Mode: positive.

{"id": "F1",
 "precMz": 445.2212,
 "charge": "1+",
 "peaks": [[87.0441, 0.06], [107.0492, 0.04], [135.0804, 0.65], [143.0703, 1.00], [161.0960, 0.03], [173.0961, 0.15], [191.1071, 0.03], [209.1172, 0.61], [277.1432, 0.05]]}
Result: Likely formula C25H32O7 ([M+H]+, ion C25H33O7+). Estimated probability 0.98. tR 4.1 min.
Peak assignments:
  87.0441 = C4H7O2+
  107.0492 = C7H7O+
  135.0804 = C9H11O+
  143.0703 = C7H11O3+
  173.0961 = C12H13O+
  209.1172 = C12H17O3+
  277.1432 = C16H21O4+
Possible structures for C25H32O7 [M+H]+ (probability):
  0.19 C=C(C)C(=O)OCC(O)COc1ccc(C(C)(C)c2ccc(OCC(O)CO)cc2)cc1 (in silico)
  0.03 CC=CC(=O)OCC(O)COc1ccc(C(C)(C)c2ccc(OCC(O)CO)cc2)cc1 (in silico)
  0.78 not listed

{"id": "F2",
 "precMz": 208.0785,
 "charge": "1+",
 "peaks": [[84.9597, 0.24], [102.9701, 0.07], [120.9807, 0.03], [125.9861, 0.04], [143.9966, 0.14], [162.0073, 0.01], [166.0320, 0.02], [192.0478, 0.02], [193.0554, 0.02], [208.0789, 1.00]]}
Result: No annotation. tR 3.8 min.

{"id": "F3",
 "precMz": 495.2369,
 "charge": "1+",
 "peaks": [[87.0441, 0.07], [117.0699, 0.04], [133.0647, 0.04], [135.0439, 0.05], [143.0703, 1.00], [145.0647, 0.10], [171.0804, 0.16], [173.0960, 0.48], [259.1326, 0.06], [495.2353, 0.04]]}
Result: The ion is C29H35O7+. Class: Benzene and substituted derivatives. Estimated probability 1.00. tR 5.2 min.
Peak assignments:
  87.0441 = C4H7O2+
  135.0439 = C8H7O2+
  143.0703 = C7H11O3+
  145.0647 = C10H9O+
  171.0804 = C12H11O+
  173.0960 = C12H13O+
  259.1326 = C16H19O3+
  495.2353 = C29H35O7+ (precursor)

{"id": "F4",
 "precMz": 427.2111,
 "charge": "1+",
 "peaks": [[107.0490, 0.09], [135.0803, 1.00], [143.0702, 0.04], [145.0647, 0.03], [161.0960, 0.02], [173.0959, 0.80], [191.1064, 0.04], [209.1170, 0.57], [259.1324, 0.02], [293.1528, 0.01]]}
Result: The ion is C25H31O6+. Estimated probability 0.98. tR 5.1 min.
Peak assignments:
  107.0490 = C7H7O+
  135.0803 = C9H11O+
  173.0959 = C12H13O+
  209.1170 = C12H17O3+

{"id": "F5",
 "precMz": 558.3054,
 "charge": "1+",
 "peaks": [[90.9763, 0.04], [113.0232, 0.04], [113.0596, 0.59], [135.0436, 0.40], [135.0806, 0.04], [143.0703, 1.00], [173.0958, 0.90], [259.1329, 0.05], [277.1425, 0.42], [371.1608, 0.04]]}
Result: Likely formula C31H40O8 ([M+NH4]+, ion C31H44NO8+). Class: Benzene and substituted derivatives. Estimated probability 0.97. tR 5.2 min.
Peak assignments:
  113.0596 = C6H9O2+
  135.0436 = C8H7O2+
  135.0806 = C9H11O+
  143.0703 = C7H11O3+
  173.0958 = C12H13O+
  259.1329 = C16H19O3+
  277.1425 = C16H21O4+
Possible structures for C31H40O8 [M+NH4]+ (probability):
  0.16 C=C(C)C(=O)OCC(O)COc1ccc(C(C)(C)c2ccc(OCC(COC(=O)C(=C)C)OCC)cc2)cc1 (in silico)
  0.07 C=C(C)C(=O)OCC(O)COc1c(C)cc(Cc2cc(C)c(OCC(O)COC(=O)C(=C)C)c(C)c2)cc1C
  0.77 not listed

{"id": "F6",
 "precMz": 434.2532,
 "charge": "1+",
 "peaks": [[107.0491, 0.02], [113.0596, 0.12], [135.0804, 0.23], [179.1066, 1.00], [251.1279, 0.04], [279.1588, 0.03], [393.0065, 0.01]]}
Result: Likely formula C24H32O6 ([M+NH4]+, ion C24H36NO6+). Estimated probability 0.99. tR 4.8 min.
Peak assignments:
  113.0596 = C6H9O2+
  135.0804 = C9H11O+
  179.1066 = C11H15O2+
  251.1279 = C14H19O4+

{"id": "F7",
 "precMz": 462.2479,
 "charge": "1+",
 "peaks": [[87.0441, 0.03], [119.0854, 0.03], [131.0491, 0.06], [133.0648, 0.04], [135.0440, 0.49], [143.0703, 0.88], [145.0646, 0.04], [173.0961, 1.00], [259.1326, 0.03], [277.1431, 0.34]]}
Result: Likely formula C25H32O7 ([M+NH4]+, ion C25H36NO7+). Estimated probability 0.99. tR 4.3 min.
Peak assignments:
  131.0491 = C9H7O+
  135.0440 = C8H7O2+
  143.0703 = C7H11O3+
  173.0961 = C12H13O+
  277.1431 = C16H21O4+
Possible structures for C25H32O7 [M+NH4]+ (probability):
  0.22 C=C(C)C(=O)OCC(O)COc1ccc(C(C)(C)c2ccc(OCC(O)CO)cc2)cc1 (in silico)
  0.78 not listed

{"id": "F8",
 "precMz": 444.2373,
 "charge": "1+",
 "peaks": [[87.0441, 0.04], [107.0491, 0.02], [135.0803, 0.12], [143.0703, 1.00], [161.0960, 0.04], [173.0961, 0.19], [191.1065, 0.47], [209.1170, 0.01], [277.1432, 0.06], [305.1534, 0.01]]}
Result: The ion is C25H34NO6+. Estimated probability 1.00. tR 5.0 min.
Peak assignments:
  87.0441 = C4H7O2+
  135.0803 = C9H11O+
  143.0703 = C7H11O3+
  173.0961 = C12H13O+
  191.1065 = C12H15O2+
  277.1432 = C16H21O4+

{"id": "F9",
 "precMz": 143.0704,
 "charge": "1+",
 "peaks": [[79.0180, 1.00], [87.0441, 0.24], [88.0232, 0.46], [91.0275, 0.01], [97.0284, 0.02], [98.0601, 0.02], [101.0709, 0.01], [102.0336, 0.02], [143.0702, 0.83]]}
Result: The ion is C7H11O3+. Possibly formed in the source. Estimated probability 0.98. tR 5.0 min.
Peak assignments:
  79.0180 = C5H3O+
  87.0441 = C4H7O2+
  143.0702 = C7H11O3+ (precursor)

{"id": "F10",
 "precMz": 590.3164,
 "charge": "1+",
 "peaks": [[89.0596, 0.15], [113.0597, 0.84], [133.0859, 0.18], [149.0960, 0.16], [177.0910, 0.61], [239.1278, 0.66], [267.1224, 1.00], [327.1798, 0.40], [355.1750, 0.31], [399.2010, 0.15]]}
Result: Likely formula C28H44O12 ([M+NH4]+, ion C28H48NO12+). Estimated probability 0.83. tR 4.6 min.
Peak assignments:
  89.0596 = C4H9O2+
  113.0597 = C6H9O2+
  133.0859 = C6H13O3+
  149.0960 = C10H13O+
  177.0910 = C11H13O2+
  239.1278 = C13H19O4+
  267.1224 = C14H19O5+
  327.1798 = C17H27O6+
  355.1750 = C18H27O7+
  399.2010 = C20H31O8+

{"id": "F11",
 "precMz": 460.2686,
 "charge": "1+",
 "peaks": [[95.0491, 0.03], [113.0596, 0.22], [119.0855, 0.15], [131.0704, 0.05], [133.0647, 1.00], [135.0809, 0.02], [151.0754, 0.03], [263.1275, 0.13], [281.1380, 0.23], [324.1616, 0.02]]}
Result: Best ion formula, uncertain: C26H38NO6+. Estimated probability 0.84. tR 4.8 min.
Peak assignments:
  113.0596 = C6H9O2+
  119.0855 = C9H11+
  131.0704 = C6H11O3+
  133.0647 = C9H9O+
  263.1275 = C15H19O4+
  281.1380 = C15H21O5+

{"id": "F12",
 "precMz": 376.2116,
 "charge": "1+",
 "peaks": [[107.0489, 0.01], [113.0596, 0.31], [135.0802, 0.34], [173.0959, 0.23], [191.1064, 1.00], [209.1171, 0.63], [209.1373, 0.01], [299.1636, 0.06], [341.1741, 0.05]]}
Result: The ion is C21H30NO5+. Estimated probability 1.00. tR 3.8 min.
Peak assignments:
  113.0596 = C6H9O2+
  135.0802 = C9H11O+
  173.0959 = C12H13O+
  191.1064 = C12H15O2+
  209.1171 = C12H17O3+
  299.1636 = C19H23O3+
  341.1741 = C21H25O4+

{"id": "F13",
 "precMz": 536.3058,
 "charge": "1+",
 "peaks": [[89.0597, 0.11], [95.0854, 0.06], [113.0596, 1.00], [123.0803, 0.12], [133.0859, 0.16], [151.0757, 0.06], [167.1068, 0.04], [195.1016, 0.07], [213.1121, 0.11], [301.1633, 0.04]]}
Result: Likely formula C25H42O11 ([M+NH4]+, ion C25H46NO11+). Estimated probability 0.77. tR 4.1 min.
Peak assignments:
  89.0597 = C4H9O2+
  95.0854 = C7H11+
  113.0596 = C6H9O2+
  123.0803 = C8H11O+
  133.0859 = C6H13O3+
  151.0757 = C9H11O2+
  195.1016 = C11H15O3+
  213.1121 = C11H17O4+
  301.1633 = C15H25O6+

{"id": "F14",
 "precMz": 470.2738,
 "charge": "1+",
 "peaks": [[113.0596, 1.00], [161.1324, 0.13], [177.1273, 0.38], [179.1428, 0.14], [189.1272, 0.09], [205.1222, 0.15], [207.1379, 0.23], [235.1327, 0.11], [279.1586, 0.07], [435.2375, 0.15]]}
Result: Likely formula C24H36O8 ([M+NH4]+, ion C24H40NO8+). Estimated probability 0.95. tR 4.9 min.
Peak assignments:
  113.0596 = C6H9O2+
  161.1324 = C12H17+
  177.1273 = C12H17O+
  179.1428 = C12H19O+
  189.1272 = C13H17O+
  205.1222 = C13H17O2+
  207.1379 = C13H19O2+
  235.1327 = C14H19O3+
  279.1586 = C16H23O4+
  435.2375 = C24H35O7+

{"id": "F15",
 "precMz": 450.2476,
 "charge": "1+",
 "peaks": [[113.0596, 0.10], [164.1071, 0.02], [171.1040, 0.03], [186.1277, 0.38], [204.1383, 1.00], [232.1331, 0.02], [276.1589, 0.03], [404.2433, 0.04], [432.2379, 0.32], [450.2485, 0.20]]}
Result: The ion is C24H36NO7+. Estimated probability 0.95. tR 4.0 min.
Peak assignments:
  113.0596 = C6H9O2+
  186.1277 = C13H16N+
  204.1383 = C13H18NO+
  404.2433 = C23H34NO5+
  432.2379 = C24H34NO6+
  450.2485 = C24H36NO7+ (precursor)

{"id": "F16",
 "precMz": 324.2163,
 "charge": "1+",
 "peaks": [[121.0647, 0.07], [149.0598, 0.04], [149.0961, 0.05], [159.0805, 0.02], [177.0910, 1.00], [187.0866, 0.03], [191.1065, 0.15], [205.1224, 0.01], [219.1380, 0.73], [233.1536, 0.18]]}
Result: The ion is C18H30NO4+. Estimated probability 0.99. tR 4.5 min.
Peak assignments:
  121.0647 = C8H9O+
  149.0598 = C9H9O2+
  149.0961 = C10H13O+
  177.0910 = C11H13O2+
  191.1065 = C12H15O2+
  219.1380 = C14H19O2+
  233.1536 = C15H21O2+

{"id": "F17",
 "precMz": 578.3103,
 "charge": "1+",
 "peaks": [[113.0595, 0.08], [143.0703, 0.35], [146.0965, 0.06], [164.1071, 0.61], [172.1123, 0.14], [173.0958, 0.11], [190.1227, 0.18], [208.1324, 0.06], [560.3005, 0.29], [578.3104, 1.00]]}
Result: Precursor ion composition C34H44NO7+; no structure assigned. tR 4.4 min.
Peak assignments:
  113.0595 = C6H9O2+
  143.0703 = C7H11O3+
  146.0965 = C10H12N+
  164.1071 = C10H14NO+
  172.1123 = C12H14N+
  173.0958 = C12H13O+
  190.1227 = C12H16NO+
  208.1324 = C12H18NO2+
  560.3005 = C34H42NO6+
  578.3104 = C34H44NO7+ (precursor)

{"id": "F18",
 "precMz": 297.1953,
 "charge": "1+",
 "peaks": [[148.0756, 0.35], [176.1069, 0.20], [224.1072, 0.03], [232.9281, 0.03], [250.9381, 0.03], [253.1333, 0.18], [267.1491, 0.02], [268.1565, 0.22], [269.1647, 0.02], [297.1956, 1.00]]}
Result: Likely formula C19H24N2O ([M+H]+, ion C19H25N2O+). Estimated probability 0.84. tR 4.6 min.
Peak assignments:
  148.0756 = C9H10NO+
  176.1069 = C11H14NO+
  224.1072 = C15H14NO+
  253.1333 = C16H17N2O+
  267.1491 = C17H19N2O+
  268.1565 = C17H20N2O+•
  269.1647 = C17H21N2O+
  297.1956 = C19H25N2O+ (precursor)
Possible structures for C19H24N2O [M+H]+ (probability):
  0.11 [4-(diethylamino)phenyl]-[4-(ethylamino)phenyl]methanone, CCNc1ccc(C(=O)c2ccc(N(CC)CC)cc2)cc1
  0.07 [4-(diethylamino)phenyl]-[4-(dimethylamino)phenyl]methanone, CCN(CC)c1ccc(C(=O)c2ccc(N(C)C)cc2)cc1
  0.82 not listed

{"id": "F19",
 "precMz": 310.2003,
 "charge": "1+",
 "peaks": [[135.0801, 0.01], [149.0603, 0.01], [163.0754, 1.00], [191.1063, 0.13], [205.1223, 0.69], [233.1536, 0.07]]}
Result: The ion is best explained as C17H28NO4+. tR 4.4 min.
Peak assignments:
  163.0754 = C10H11O2+
  191.1063 = C12H15O2+
  205.1223 = C13H17O2+
  233.1536 = C15H21O2+

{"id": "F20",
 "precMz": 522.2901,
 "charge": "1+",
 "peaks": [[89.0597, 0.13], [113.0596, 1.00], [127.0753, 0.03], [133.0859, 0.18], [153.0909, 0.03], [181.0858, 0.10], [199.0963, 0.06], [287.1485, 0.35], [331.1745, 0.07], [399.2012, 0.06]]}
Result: Likely formula C24H40O11 ([M+NH4]+, ion C24H44NO11+). Class: Carboxylic acids and derivatives. Estimated probability 0.87. tR 3.9 min.
Peak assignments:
  89.0597 = C4H9O2+
  113.0596 = C6H9O2+
  133.0859 = C6H13O3+
  181.0858 = C10H13O3+
  199.0963 = C10H15O4+
  287.1485 = C14H23O6+
  331.1745 = C16H27O7+

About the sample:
Species: Homo sapiens
Instrument: Q Exactive
Study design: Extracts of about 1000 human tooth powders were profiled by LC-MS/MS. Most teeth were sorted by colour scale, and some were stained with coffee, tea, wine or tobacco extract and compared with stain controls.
Run details: method: C18 reverse phase, ESI positive, Q Exactive; extract: methanol-water (1:1); material: tooth powder; clinical group: no disease reported
Title: phase2 1000 teeth
MassIVE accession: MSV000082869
